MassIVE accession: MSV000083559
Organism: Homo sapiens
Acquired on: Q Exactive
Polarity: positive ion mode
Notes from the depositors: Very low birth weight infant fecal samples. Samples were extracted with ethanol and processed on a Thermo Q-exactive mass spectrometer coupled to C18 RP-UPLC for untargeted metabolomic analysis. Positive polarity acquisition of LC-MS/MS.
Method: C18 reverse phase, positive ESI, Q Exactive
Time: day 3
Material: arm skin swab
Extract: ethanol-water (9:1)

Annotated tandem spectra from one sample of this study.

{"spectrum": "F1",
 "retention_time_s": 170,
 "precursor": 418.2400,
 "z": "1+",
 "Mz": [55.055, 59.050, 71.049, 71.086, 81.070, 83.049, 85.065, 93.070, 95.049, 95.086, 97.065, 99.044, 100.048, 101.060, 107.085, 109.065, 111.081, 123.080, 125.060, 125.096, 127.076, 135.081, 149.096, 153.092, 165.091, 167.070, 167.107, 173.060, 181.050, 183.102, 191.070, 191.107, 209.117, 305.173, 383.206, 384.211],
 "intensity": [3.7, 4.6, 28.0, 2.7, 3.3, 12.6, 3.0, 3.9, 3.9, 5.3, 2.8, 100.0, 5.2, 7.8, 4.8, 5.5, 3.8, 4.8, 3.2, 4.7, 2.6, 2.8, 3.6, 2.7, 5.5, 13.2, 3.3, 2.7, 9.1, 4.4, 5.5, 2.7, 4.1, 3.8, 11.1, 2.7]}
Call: Likely formula C20H32O8 ([M+NH4]+, ion C20H36NO8+).
Peak assignments: 59.050 C3H7O+ | 71.049 C4H7O+ | 83.049 C5H7O+ | 95.086 C7H11+ | 99.044 C5H7O2+ | 101.060 C5H9O2+ | 107.085 C8H11+ | 109.065 C7H9O+ | 123.080 C8H11O+ | 125.096 C8H13O+ | 165.091 C10H13O2+ | 167.070 C9H11O3+ | 181.050 C9H9O4+ | 183.102 C10H15O3+ | 191.070 C11H11O3+ | 209.117 C12H17O3+ | 383.206 C20H31O7+ (H2O + NH3 lost)

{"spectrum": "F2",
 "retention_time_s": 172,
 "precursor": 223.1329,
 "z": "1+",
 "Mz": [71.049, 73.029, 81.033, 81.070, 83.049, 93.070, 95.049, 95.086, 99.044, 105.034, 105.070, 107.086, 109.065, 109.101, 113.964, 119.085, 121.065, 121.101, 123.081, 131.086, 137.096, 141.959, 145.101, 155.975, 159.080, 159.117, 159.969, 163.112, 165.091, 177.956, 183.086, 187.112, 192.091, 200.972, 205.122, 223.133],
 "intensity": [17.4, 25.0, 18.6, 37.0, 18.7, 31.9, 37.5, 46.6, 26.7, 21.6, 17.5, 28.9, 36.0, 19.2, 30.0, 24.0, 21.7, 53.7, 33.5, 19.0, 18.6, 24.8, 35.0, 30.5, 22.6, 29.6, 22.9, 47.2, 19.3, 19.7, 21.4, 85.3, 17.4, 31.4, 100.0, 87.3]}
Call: Ion formula C13H19O3+; adduct and structure open.
Peak assignments: 71.049 C4H7O+ | 73.029 C3H5O2+ | 81.033 C5H5O+ | 81.070 C6H9+ | 83.049 C5H7O+ | 93.070 C7H9+ | 95.049 C6H7O+ | 95.086 C7H11+ | 99.044 C5H7O2+ | 105.034 C7H5O+ | 105.070 C8H9+ | 107.086 C8H11+ | 109.065 C7H9O+ | 109.101 C8H13+ | 119.085 C9H11+ | 121.065 C8H9O+ | 121.101 C9H13+ | 123.081 C8H11O+ | 131.086 C10H11+ (C3H8O3 lost) | 137.096 C9H13O+ (C4H6O2 lost) | 145.101 C11H13+ (C2H6O3 lost) | 159.080 C11H11O+ (C2H8O2 lost) | 159.117 C12H15+ (CH2O2 + H2O lost) | 163.112 C11H15O+ (C2H4O2 lost) | 165.091 C10H13O2+ (C3H6O lost) | 187.112 C13H15O+ (2 H2O lost) | 205.122 C13H17O2+ (H2O lost) | 223.133 C13H19O3+ precursor

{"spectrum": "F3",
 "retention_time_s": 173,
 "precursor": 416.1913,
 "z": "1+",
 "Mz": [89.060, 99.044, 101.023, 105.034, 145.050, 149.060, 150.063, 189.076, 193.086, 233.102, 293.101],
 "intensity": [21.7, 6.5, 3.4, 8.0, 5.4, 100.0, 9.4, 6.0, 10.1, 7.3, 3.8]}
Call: Likely formula C19H26O9 ([M+NH4]+, ion C19H30NO9+). Class: Benzene and substituted derivatives.
Peak assignments: 89.060 C4H9O2+ | 99.044 C5H7O2+ | 105.034 C7H5O+ | 145.050 C6H9O4+ | 149.060 C9H9O2+ | 189.076 C8H13O5+ | 193.086 C11H13O3+ | 233.102 C10H17O6+
Possible structures for C19H26O9 [M+NH4]+ (probability): O=C(CCC(=O)OCCOCCOC(=O)c1ccccc1)OCCOCCO (in silico): 21% | something else: 79%

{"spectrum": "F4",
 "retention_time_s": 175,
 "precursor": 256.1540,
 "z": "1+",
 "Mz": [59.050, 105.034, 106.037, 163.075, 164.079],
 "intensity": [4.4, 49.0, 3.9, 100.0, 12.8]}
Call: Likely formula C13H18O4 ([M+NH4]+, ion C13H22NO4+). Class: Benzene and substituted derivatives.
Peak assignments: 59.050 C3H7O+ | 105.034 C7H5O+ | 163.075 C10H11O2+ (C3H11NO2 lost)
Possible structures for C13H18O4 [M+NH4]+ (probability): 1-(1-hydroxypropan-2-yloxy)propan-2-yl benzoate, CC(CO)OCC(C)OC(=O)c1ccccc1: 13% | 1-(2-hydroxypropoxy)propan-2-yl benzoate, CC(O)COCC(C)OC(=O)c1ccccc1: 10% | 2-(2-hydroxypropoxy)propyl benzoate, CC(O)COC(C)COC(=O)c1ccccc1: 8% | 2-(1-hydroxypropan-2-yloxy)propyl benzoate, CC(CO)OC(C)COC(=O)c1ccccc1: 5% | something else: 64%

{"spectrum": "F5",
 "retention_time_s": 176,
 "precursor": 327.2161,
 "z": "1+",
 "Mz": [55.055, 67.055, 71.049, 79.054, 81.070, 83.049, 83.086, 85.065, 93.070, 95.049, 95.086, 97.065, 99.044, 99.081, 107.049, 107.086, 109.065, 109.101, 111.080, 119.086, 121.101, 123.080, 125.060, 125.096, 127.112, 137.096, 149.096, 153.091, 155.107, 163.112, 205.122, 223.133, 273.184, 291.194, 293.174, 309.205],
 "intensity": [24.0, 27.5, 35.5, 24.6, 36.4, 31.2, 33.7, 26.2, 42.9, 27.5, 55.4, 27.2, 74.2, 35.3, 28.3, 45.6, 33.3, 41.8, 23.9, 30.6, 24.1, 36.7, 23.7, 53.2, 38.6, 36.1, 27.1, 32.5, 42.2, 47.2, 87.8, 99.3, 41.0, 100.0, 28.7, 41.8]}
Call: Ion formula C18H31O5+; adduct and structure open.
Peak assignments: 55.055 C4H7+ | 67.055 C5H7+ | 71.049 C4H7O+ | 79.054 C6H7+ | 81.070 C6H9+ | 83.049 C5H7O+ | 83.086 C6H11+ | 85.065 C5H9O+ | 93.070 C7H9+ | 95.049 C6H7O+ | 95.086 C7H11+ | 97.065 C6H9O+ | 99.044 C5H7O2+ | 99.081 C6H11O+ | 107.049 C7H7O+ | 107.086 C8H11+ | 109.065 C7H9O+ | 109.101 C8H13+ | 111.080 C7H11O+ | 119.086 C9H11+ | 121.101 C9H13+ | 123.080 C8H11O+ | 125.060 C7H9O2+ | 125.096 C8H13O+ | 127.112 C8H15O+ | 137.096 C9H13O+ | 149.096 C10H13O+ | 153.091 C9H13O2+ | 155.107 C9H15O2+ | 163.112 C11H15O+ | 223.133 C13H19O3+ | 273.184 C18H25O2+ (3 H2O lost) | 291.194 C18H27O3+ (2 H2O lost) | 293.174 C17H25O4+ (CH6O lost) | 309.205 C18H29O4+ (H2O lost)

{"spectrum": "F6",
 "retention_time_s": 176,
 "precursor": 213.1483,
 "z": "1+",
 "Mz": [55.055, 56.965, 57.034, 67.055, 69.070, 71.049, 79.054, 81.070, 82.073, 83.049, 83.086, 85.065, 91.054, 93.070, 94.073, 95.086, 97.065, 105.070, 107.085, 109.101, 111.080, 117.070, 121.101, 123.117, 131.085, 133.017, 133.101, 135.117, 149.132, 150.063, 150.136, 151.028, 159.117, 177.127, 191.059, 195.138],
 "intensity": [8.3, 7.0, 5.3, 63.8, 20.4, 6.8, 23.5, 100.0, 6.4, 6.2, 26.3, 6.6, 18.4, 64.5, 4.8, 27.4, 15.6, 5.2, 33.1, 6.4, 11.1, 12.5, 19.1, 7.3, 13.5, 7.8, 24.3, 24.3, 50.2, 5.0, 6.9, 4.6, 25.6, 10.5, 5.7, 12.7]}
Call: Ion formula C12H21O3+; adduct and structure open.
Peak assignments: 55.055 C4H7+ | 57.034 C3H5O+ | 67.055 C5H7+ | 69.070 C5H9+ | 71.049 C4H7O+ | 79.054 C6H7+ | 81.070 C6H9+ | 83.049 C5H7O+ | 83.086 C6H11+ | 85.065 C5H9O+ | 91.054 C7H7+ | 93.070 C7H9+ | 95.086 C7H11+ | 97.065 C6H9O+ | 105.070 C8H9+ | 107.085 C8H11+ | 109.101 C8H13+ | 111.080 C7H11O+ | 117.070 C9H9+ (C3H12O3 lost) | 121.101 C9H13+ (C3H8O3 lost) | 123.117 C9H15+ (C3H6O3 lost) | 131.085 C10H11+ (C2H10O3 lost) | 133.101 C10H13+ (C2H8O3 lost) | 135.117 C10H15+ (C2H6O3 lost) | 149.132 C11H17+ (CH2O2 + H2O lost) | 159.117 C12H15+ (3 H2O lost) | 177.127 C12H17O+ (2 H2O lost) | 195.138 C12H19O2+ (H2O lost)

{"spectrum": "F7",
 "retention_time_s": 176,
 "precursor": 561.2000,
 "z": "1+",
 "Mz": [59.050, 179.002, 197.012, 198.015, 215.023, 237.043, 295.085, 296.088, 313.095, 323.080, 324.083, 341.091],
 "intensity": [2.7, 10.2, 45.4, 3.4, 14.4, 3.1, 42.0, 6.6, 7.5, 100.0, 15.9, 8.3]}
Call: Unknown.

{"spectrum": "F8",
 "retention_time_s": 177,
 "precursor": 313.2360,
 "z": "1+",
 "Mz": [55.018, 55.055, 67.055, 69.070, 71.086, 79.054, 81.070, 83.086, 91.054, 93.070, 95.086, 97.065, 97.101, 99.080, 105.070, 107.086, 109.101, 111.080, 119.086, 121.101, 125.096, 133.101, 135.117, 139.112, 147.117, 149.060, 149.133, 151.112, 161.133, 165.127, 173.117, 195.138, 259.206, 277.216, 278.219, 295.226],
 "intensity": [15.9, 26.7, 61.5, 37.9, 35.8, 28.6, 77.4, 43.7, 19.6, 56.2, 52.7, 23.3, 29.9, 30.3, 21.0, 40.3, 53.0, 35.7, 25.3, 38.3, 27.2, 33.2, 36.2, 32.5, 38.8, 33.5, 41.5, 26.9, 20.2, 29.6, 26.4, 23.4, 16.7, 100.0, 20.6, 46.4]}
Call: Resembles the [M+H-H2O]+ spectrum of FA 18:2;O3 (m/z 311.2217); the precursor differs by +H2. 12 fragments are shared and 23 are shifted. Ion formula C18H33O4+. Most simply two more hydrogens (a reduced form), position undetermined. The formula is firmer than the structure.
Peak assignments: 55.055 C4H7+ | 67.055 C5H7+ | 69.070 C5H9+ | 71.086 C5H11+ | 79.054 C6H7+ | 81.070 C6H9+ | 83.086 C6H11+ | 91.054 C7H7+ | 93.070 C7H9+ | 95.086 C7H11+ | 97.065 C6H9O+ | 97.101 C7H13+ | 99.080 C6H11O+ | 105.070 C8H9+ | 107.086 C8H11+ | 109.101 C8H13+ | 111.080 C7H11O+ | 119.086 C9H11+ | 121.101 C9H13+ | 125.096 C8H13O+ | 133.101 C10H13+ | 135.117 C10H15+ | 139.112 C9H15O+ | 147.117 C11H15+ | 149.133 C11H17+ | 151.112 C10H15O+ | 161.133 C12H17+ | 165.127 C11H17O+ | 195.138 C12H19O2+ | 259.206 C18H27O+ (3 H2O lost) | 277.216 C18H29O2+ (2 H2O lost) | 295.226 C18H31O3+ (H2O lost)

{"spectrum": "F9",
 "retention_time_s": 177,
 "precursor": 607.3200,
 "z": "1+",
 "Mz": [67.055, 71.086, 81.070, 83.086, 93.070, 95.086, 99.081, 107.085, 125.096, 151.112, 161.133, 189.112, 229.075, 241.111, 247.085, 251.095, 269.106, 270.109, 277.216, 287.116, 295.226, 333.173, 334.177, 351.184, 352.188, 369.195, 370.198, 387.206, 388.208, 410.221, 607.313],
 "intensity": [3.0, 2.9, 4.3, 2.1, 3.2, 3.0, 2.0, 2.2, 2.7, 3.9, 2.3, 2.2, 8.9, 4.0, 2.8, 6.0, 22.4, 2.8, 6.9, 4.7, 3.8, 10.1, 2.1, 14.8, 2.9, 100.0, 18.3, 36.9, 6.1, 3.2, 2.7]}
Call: Not annotated.

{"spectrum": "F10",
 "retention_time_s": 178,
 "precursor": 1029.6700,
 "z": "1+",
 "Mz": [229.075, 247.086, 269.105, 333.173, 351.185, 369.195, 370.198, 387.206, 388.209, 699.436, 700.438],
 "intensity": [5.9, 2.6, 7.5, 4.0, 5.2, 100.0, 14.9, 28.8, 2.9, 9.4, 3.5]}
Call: Unassigned.

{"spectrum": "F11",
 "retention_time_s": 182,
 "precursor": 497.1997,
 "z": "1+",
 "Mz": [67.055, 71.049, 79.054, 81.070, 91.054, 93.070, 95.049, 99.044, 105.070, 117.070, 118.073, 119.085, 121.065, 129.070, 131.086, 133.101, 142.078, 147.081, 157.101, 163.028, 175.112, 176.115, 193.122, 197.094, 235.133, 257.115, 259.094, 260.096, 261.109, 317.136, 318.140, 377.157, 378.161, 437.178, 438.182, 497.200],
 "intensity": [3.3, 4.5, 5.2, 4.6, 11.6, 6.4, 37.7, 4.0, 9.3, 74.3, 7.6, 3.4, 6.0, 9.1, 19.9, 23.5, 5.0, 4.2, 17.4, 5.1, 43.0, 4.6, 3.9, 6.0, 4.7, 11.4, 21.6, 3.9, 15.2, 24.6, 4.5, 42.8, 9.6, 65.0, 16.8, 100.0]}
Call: Likely formula C22H34O11 ([M+Na]+, ion C22H34NaO11+).
Peak assignments: 67.055 C5H7+ | 71.049 C4H7O+ | 79.054 C6H7+ | 81.070 C6H9+ | 91.054 C7H7+ | 93.070 C7H9+ | 95.049 C6H7O+ | 99.044 C5H7O2+ | 105.070 C8H9+ | 117.070 C9H9+ | 119.085 C9H11+ | 121.065 C8H9O+ | 129.070 C10H9+ | 131.086 C10H11+ | 133.101 C10H13+ | 147.081 C10H11O+ | 157.101 C12H13+ | 175.112 C12H15O+ | 193.122 C12H17O2+ | 197.094 C12H14NaO+ | 235.133 C14H19O3+ | 257.115 C14H18NaO3+ | 259.094 C13H16NaO4+ | 261.109 C13H18NaO4+ | 317.136 C16H22NaO5+ | 437.178 C20H30NaO9+ (C2H4O2 lost) | 497.200 C22H34NaO11+ precursor

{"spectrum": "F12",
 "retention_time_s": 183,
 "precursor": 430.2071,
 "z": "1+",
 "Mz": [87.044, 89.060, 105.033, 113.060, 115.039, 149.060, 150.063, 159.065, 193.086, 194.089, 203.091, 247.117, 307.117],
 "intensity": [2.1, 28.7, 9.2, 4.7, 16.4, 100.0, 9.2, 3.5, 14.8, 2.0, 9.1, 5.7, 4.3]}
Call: Likely formula C20H28O9 ([M+NH4]+, ion C20H32NO9+). Class: Benzene and substituted derivatives.
Peak assignments: 89.060 C4H9O2+ | 105.033 C7H5O+ | 113.060 C6H9O2+ | 115.039 C5H7O3+ | 149.060 C9H9O2+ | 193.086 C11H13O3+ | 203.091 C9H15O5+ | 247.117 C11H19O6+
Possible structures for C20H28O9 [M+NH4]+ (probability): O=C(CCCC(=O)OCCOCCOC(=O)c1ccccc1)OCCOCCO (in silico): 12% | something else: 88%

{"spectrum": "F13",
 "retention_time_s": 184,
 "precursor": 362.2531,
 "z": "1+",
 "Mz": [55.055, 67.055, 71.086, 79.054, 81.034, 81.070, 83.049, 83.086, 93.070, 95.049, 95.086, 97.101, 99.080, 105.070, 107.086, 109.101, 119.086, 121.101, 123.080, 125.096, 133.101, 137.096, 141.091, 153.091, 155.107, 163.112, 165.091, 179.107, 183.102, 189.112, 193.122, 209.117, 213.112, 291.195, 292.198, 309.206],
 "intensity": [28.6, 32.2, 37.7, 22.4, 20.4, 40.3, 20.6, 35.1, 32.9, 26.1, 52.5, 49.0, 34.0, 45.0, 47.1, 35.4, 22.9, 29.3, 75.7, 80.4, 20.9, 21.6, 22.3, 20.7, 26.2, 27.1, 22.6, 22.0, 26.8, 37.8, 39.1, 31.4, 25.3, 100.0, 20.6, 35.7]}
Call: Likely formula C18H32O6 ([M+NH4]+, ion C18H36NO6+).
Peak assignments: 55.055 C4H7+ | 67.055 C5H7+ | 71.086 C5H11+ | 79.054 C6H7+ | 81.034 C5H5O+ | 81.070 C6H9+ | 83.049 C5H7O+ | 83.086 C6H11+ | 93.070 C7H9+ | 95.049 C6H7O+ | 95.086 C7H11+ | 97.101 C7H13+ | 99.080 C6H11O+ | 105.070 C8H9+ | 107.086 C8H11+ | 109.101 C8H13+ | 119.086 C9H11+ | 121.101 C9H13+ | 123.080 C8H11O+ | 125.096 C8H13O+ | 133.101 C10H13+ | 137.096 C9H13O+ | 141.091 C8H13O2+ | 153.091 C9H13O2+ | 155.107 C9H15O2+ | 163.112 C11H15O+ | 165.091 C10H13O2+ | 179.107 C11H15O2+ | 183.102 C10H15O3+ | 189.112 C9H17O4+ | 193.122 C12H17O2+ | 291.195 C18H27O3+ (H9NO3 lost) | 309.206 C18H29O4+ (2 H2O + NH3 lost)

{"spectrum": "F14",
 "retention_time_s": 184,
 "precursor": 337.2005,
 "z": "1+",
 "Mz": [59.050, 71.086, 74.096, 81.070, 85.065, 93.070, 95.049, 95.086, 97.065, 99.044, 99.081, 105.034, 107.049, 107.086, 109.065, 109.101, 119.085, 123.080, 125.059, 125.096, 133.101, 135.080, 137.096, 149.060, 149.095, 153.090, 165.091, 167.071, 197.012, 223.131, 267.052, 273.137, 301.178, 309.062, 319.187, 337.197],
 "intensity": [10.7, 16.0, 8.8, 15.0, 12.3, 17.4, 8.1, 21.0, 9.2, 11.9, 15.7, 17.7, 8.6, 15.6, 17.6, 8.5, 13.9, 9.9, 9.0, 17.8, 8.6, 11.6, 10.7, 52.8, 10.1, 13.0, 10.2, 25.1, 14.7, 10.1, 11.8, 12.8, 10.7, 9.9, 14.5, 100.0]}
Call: Unassigned.

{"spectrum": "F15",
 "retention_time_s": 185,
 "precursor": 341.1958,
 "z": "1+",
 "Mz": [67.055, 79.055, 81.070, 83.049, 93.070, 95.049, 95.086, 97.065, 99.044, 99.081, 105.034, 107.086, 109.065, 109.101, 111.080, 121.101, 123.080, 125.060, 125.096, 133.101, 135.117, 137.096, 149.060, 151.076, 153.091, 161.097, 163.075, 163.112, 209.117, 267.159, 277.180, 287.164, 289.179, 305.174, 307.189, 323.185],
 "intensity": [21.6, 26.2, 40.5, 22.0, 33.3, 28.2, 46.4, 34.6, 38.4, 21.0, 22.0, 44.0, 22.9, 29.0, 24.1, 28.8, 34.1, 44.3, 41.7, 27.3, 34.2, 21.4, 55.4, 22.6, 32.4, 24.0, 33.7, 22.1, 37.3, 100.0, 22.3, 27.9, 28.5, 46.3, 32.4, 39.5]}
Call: Ion formula probably C18H29O6+.
Peak assignments: 67.055 C5H7+ | 79.055 C6H7+ | 81.070 C6H9+ | 83.049 C5H7O+ | 93.070 C7H9+ | 95.049 C6H7O+ | 95.086 C7H11+ | 97.065 C6H9O+ | 99.044 C5H7O2+ | 99.081 C6H11O+ | 105.034 C7H5O+ | 107.086 C8H11+ | 109.065 C7H9O+ | 109.101 C8H13+ | 111.080 C7H11O+ | 121.101 C9H13+ | 123.080 C8H11O+ | 125.060 C7H9O2+ | 125.096 C8H13O+ | 133.101 C10H13+ | 135.117 C10H15+ | 137.096 C9H13O+ | 149.060 C9H9O2+ | 151.076 C9H11O2+ | 153.091 C9H13O2+ | 161.097 C11H13O+ | 163.075 C10H11O2+ | 163.112 C11H15O+ | 209.117 C12H17O3+ | 267.159 C15H23O4+ (C3H6O2 lost) | 277.180 C17H25O3+ (CH2O2 + H2O lost) | 287.164 C18H23O3+ (3 H2O lost) | 305.174 C18H25O4+ (2 H2O lost) | 323.185 C18H27O5+ (H2O lost)

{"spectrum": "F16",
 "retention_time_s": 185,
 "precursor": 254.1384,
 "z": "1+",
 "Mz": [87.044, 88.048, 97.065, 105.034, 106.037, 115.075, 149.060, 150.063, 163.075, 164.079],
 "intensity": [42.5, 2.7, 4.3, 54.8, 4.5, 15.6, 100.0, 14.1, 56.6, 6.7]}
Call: Likely formula C13H16O4 ([M+NH4]+, ion C13H20NO4+). Class: Benzene and substituted derivatives.
Peak assignments: 87.044 C4H7O2+ | 97.065 C6H9O+ | 105.034 C7H5O+ | 115.075 C6H11O2+ | 149.060 C9H9O2+ | 163.075 C10H11O2+ (C3H9NO2 lost)

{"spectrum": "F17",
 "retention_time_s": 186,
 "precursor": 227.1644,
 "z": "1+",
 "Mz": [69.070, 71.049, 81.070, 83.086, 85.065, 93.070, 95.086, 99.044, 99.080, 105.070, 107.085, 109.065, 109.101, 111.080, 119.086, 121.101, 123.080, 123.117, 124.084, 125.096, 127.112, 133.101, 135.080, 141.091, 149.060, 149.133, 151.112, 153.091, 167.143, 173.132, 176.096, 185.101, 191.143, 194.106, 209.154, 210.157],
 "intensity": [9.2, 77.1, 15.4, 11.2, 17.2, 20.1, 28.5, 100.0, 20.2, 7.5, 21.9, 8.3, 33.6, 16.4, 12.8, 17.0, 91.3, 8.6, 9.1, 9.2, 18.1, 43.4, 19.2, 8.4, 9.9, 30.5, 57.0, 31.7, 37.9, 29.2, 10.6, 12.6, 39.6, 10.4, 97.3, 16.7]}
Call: Likely formula C13H22O3 ([M+H]+, ion C13H23O3+).
Peak assignments: 69.070 C5H9+ | 71.049 C4H7O+ | 81.070 C6H9+ | 83.086 C6H11+ | 85.065 C5H9O+ | 93.070 C7H9+ | 95.086 C7H11+ | 99.044 C5H7O2+ | 99.080 C6H11O+ | 105.070 C8H9+ | 107.085 C8H11+ | 109.065 C7H9O+ | 109.101 C8H13+ | 111.080 C7H11O+ | 119.086 C9H11+ | 121.101 C9H13+ | 123.080 C8H11O+ | 123.117 C9H15+ | 125.096 C8H13O+ | 127.112 C8H15O+ | 133.101 C10H13+ (C3H10O3 lost) | 141.091 C8H13O2+ (C5H10O lost) | 149.133 C11H17+ (C2H6O3 lost) | 151.112 C10H15O+ (C3H8O2 lost) | 153.091 C9H13O2+ (C4H10O lost) | 167.143 C11H19O+ (C2H4O2 lost) | 173.132 C13H17+ (3 H2O lost) | 191.143 C13H19O+ (2 H2O lost) | 209.154 C13H21O2+ (H2O lost)
Possible structures for C13H22O3 [M+H]+ (probability): 6,6-dimethyl-2,5,10-undecanetrione, CC(=O)CCCC(C)(C)C(=O)CCC(C)=O: 17% | something else: 83%

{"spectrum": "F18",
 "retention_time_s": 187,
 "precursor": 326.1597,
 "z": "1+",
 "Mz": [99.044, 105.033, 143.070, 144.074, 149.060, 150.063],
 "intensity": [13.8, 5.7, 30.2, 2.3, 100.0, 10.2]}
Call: Likely formula C16H20O6 ([M+NH4]+, ion C16H24NO6+). Class: Benzene and substituted derivatives.
Peak assignments: 99.044 C5H7O2+ | 105.033 C7H5O+ | 143.070 C7H11O3+ | 149.060 C9H9O2+
Possible structures for C16H20O6 [M+NH4]+ (probability): CC(=O)CCC(=O)OCCOCCOC(=O)c1ccccc1 (in silico): 20% | something else: 80%
